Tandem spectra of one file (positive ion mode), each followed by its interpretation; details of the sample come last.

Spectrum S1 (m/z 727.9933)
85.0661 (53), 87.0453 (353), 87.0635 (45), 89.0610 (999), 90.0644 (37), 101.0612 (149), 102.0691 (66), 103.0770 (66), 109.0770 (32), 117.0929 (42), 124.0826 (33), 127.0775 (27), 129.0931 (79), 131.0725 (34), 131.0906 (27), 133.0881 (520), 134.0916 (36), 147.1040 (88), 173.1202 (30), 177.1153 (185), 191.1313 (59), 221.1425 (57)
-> No confident match or formula. It comes off at 568 s.

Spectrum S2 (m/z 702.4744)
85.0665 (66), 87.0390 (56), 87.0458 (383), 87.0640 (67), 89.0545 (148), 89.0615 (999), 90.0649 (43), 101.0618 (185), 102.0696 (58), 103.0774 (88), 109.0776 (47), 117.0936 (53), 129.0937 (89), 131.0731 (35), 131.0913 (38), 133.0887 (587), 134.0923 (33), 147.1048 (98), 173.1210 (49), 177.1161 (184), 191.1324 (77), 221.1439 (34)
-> Unassigned. It comes off at 563 s.

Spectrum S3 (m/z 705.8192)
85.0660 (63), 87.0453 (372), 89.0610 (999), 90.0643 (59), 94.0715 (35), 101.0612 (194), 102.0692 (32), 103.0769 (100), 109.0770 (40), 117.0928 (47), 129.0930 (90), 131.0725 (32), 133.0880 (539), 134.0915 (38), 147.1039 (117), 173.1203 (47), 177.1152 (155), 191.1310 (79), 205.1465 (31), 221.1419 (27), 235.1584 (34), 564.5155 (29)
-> No confident match or formula. It comes off at 572 s.

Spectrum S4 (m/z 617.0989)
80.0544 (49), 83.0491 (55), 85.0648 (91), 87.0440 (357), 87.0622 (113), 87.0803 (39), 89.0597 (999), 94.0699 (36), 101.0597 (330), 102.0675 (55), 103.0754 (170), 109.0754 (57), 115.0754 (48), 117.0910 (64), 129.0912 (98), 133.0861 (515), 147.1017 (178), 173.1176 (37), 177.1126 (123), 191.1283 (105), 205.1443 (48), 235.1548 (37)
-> C24H25O19+ fits the precursor and fragments; [M+H]+ of C24H24O19. Structure not assigned. It comes off at 583 s.
Assigned peaks: m/z 83.0491 C5H7O+ | m/z 85.0648 C5H9O+ | m/z 87.0440 C4H7O2+ | m/z 89.0597 C4H9O2+ | m/z 101.0597 C5H9O2+ | m/z 103.0754 C5H11O2+ | m/z 115.0754 C6H11O2+ | m/z 117.0910 C6H13O2+ | m/z 129.0912 C7H13O2+ | m/z 147.1017 C7H15O3+ | m/z 177.1126 C8H17O4+

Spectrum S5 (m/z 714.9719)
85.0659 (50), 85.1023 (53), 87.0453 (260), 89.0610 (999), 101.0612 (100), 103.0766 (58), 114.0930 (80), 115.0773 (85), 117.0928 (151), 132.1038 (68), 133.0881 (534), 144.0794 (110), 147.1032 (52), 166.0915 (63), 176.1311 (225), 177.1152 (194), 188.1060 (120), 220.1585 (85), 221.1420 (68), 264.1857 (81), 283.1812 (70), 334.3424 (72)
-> Not annotated. It comes off at 584 s.

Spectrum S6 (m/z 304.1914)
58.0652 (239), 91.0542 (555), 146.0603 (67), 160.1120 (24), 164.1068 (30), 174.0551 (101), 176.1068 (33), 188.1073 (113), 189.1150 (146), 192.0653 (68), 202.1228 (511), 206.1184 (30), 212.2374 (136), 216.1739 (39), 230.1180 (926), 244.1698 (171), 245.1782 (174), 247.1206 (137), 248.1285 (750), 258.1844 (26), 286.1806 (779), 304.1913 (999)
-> The ion is C18H26NO3+. (p = 1.00). It comes off at 595 s.
Assigned peaks: m/z 58.0652 C3H8N+ | m/z 91.0542 C7H7+ | m/z 146.0603 C9H8NO+ | m/z 174.0551 C10H8NO2+ | m/z 188.1073 C12H14NO+ | m/z 189.1150 C12H15NO+• | m/z 192.0653 C10H10NO3+ | m/z 202.1228 C13H16NO+ | m/z 216.1739 C15H22N+ loss of C3H4O3 | m/z 230.1180 C14H16NO2+ loss of C4H10O | m/z 244.1698 C16H22NO+ loss of C2H4O2 | m/z 245.1782 C16H23NO+• | m/z 247.1206 C14H17NO3+• | m/z 248.1285 C14H18NO3+ loss of C4H8 | m/z 286.1806 C18H24NO2+ loss of H2O | m/z 304.1913 C18H26NO3+ precursor

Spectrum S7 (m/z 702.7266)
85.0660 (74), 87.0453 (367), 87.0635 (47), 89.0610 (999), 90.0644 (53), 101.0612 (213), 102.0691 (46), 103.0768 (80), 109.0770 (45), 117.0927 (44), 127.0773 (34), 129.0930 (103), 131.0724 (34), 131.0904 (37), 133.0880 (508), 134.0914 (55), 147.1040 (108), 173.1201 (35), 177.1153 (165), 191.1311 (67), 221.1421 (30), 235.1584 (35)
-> No confident match or formula. It comes off at 563 s.

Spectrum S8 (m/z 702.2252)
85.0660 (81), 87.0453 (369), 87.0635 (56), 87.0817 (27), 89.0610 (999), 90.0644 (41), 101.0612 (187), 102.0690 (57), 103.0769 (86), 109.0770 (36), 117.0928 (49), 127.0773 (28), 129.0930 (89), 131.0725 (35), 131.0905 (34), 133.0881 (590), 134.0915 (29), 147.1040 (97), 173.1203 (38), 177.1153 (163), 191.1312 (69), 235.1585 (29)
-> Not annotated. It comes off at 563 s.

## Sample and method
Organism or sample type: Escherichia coli
MS platform: Orbitrap ID-X
Method: Orbitrap ID-X LC-MS/MS
Extract: XAD resin
Dataset: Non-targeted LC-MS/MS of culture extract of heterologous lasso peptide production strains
